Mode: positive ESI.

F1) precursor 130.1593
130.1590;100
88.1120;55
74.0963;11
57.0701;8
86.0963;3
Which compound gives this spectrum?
The ion is C8H20N+. Likely class: Organonitrogen compounds. Possibly formed in the source. (p = 1.00). RT = 6.8 min.
Peaks:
57.0701 C4H9+
74.0963 C4H12N+
86.0963 C5H12N+
88.1120 C5H14N+
130.1590 C8H20N+ precursor

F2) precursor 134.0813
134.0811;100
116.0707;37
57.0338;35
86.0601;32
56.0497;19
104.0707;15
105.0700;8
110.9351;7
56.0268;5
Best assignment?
C5H12NO3+; most likely C5H11NO3 as [M+H]+. No structure assigned. (p = 0.93). RT = 6.7 min.
Peaks:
56.0497 C3H6N+
57.0338 C3H5O+
86.0601 C4H8NO+
104.0707 C4H10NO2+
116.0707 C5H10NO2+
134.0811 C5H12NO3+ precursor
Possible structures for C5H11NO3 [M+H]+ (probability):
[4-(hydroxymethyl)-1,3-oxazolidin-4-yl]methanol, OCC1(CO)COCN1, p=30%
6-amino-1,3-dioxepan-5-ol, NC1COCOCC1O, p=5%
none of these, p=65%

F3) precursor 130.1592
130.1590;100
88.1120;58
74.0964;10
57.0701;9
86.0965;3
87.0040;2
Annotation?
The ion is C8H20N+. Possibly formed in the source. (p = 1.00). RT = 6.8 min.
Peaks:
57.0701 C4H9+
74.0964 C4H12N+
86.0965 C5H12N+
88.1120 C5H14N+
130.1590 C8H20N+ precursor

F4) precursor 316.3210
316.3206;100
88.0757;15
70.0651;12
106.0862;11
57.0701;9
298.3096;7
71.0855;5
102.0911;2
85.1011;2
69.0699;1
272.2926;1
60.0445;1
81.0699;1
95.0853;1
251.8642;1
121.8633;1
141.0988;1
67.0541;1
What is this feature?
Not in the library, but it fragments like Lauryldiethanolamine (CCCCCCCCCCCCN(CCO)CCO) offset by +42.0470 = +C3H6. That gives C19H41NO2 ([M+H]+). Most simply C3H6 more (longer chain), position undetermined. RT = 6.9 min.
Peaks:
57.0701 C4H9+
60.0445 C2H6NO+
69.0699 C5H9+
70.0651 C4H8N+
71.0855 C5H11+
85.1011 C6H13+
88.0757 C4H10NO+
102.0911 C5H12NO+
106.0862 C4H12NO2+
298.3096 C19H40NO+
316.3206 C19H42NO2+ precursor

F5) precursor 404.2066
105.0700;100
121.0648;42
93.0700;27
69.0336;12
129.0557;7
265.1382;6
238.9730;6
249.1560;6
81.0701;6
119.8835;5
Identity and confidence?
C22H30NO6+; most likely C22H26O6 as [M+NH4]+. No structure assigned. (p = 0.94). RT = 6.8 min.
Peaks:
69.0336 C4H5O+
81.0701 C6H9+
93.0700 C7H9+
105.0700 C8H9+
121.0648 C8H9O+
Possible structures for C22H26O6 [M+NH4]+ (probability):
Cc1ccc(C2OC3COC(c4ccc(C)cc4)OC3C(C(O)CO)O2)cc1, p=47%
Cc1ccc(C2OCC(C(O)C(O)C3COC(c4ccc(C)cc4)O3)O2)cc1, p=9%
Cc1ccccc1C1OC2COC(c3ccccc3C)OC2C(C(O)CO)O1, p=4%
Cc1ccc(C2OCC(C3OC(c4ccc(C)cc4)OC3C(O)CO)O2)cc1, p=3%
none of these, p=37%

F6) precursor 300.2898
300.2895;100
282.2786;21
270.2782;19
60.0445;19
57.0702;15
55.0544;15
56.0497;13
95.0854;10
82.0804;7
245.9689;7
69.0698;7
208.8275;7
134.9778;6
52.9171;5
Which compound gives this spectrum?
The ion is C18H38NO2+. (p = 1.00). RT = 6.7 min.
Peaks:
55.0544 C4H7+
56.0497 C3H6N+
57.0702 C4H9+
60.0445 C2H6NO+
69.0698 C5H9+
95.0854 C7H11+
270.2782 C17H36NO+
282.2786 C18H36NO+
300.2895 C18H38NO2+ precursor

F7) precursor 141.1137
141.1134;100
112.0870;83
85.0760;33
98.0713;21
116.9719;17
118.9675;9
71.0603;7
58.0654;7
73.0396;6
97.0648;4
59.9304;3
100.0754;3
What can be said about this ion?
Level 3: C6H12N4 | [M+H]+ | Methenamine or isomer | C1N2CN3CN1CN(C2)C3. RT = 6.8 min.
Peaks:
58.0654 C3H8N+
71.0603 C3H7N2+
85.0760 C4H9N2+
98.0713 C4H8N3+
112.0870 C5H10N3+
141.1134 C6H13N4+ precursor

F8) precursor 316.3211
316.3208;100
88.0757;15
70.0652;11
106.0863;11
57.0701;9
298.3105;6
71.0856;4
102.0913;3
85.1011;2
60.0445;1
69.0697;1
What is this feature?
The ion is C19H42NO2+. (p = 1.00). RT = 6.8 min.
Peaks:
57.0701 C4H9+
69.0697 C5H9+
71.0856 C5H11+
85.1011 C6H13+
298.3105 C19H40NO+
316.3208 C19H42NO2+ precursor

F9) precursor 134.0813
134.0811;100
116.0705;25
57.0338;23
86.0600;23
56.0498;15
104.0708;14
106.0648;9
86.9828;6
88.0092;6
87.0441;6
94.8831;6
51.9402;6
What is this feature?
C5H12NO3+; most likely C5H11NO3 as [M+H]+. No structure assigned. (p = 0.93). RT = 6.8 min.
Peaks:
56.0498 C3H6N+
57.0338 C3H5O+
86.0600 C4H8NO+
87.0441 C4H7O2+
104.0708 C4H10NO2+
116.0705 C5H10NO2+
134.0811 C5H12NO3+ precursor
Possible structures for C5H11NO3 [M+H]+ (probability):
[4-(hydroxymethyl)-1,3-oxazolidin-4-yl]methanol, OCC1(CO)COCN1, p=30%
6-amino-1,3-dioxepan-5-ol, NC1COCOCC1O, p=5%
none of these, p=65%

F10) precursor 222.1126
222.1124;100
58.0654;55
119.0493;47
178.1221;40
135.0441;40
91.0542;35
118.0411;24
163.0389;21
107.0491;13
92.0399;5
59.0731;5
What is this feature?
The ion is C12H16NO3+. (p = 1.00). RT = 6.7 min.
Peaks:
58.0654 C3H8N+
91.0542 C7H7+
107.0491 C7H7O+
118.0411 C8H6O+•
119.0493 C8H7O+
135.0441 C8H7O2+
163.0389 C9H7O3+
178.1221 C11H16NO+
222.1124 C12H16NO3+ precursor

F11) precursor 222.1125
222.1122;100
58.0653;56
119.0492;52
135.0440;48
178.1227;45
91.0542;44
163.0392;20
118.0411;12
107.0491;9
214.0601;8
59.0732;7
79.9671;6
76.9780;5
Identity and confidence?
The ion is C12H16NO3+. (p = 1.00). RT = 6.8 min.
Peaks:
58.0653 C3H8N+
91.0542 C7H7+
107.0491 C7H7O+
118.0411 C8H6O+•
119.0492 C8H7O+
135.0440 C8H7O2+
163.0392 C9H7O3+
178.1227 C11H16NO+
222.1122 C12H16NO3+ precursor

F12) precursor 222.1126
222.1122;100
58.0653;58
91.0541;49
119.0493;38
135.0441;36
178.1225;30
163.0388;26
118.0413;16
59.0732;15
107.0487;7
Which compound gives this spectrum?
The ion is C12H16NO3+. (p = 1.00). RT = 6.9 min.
Peaks:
58.0653 C3H8N+
91.0541 C7H7+
107.0487 C7H7O+
118.0413 C8H6O+•
119.0493 C8H7O+
135.0441 C8H7O2+
163.0388 C9H7O3+
178.1225 C11H16NO+
222.1122 C12H16NO3+ precursor

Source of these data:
Sample origin: Mus musculus
MS platform: Q Exactive
Sample: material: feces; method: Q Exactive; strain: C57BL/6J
Project: Hyperglycemic Gut Antibiotic Resilience
Keywords: amoxicillin, streptozotocin, mice, hyperglycemia
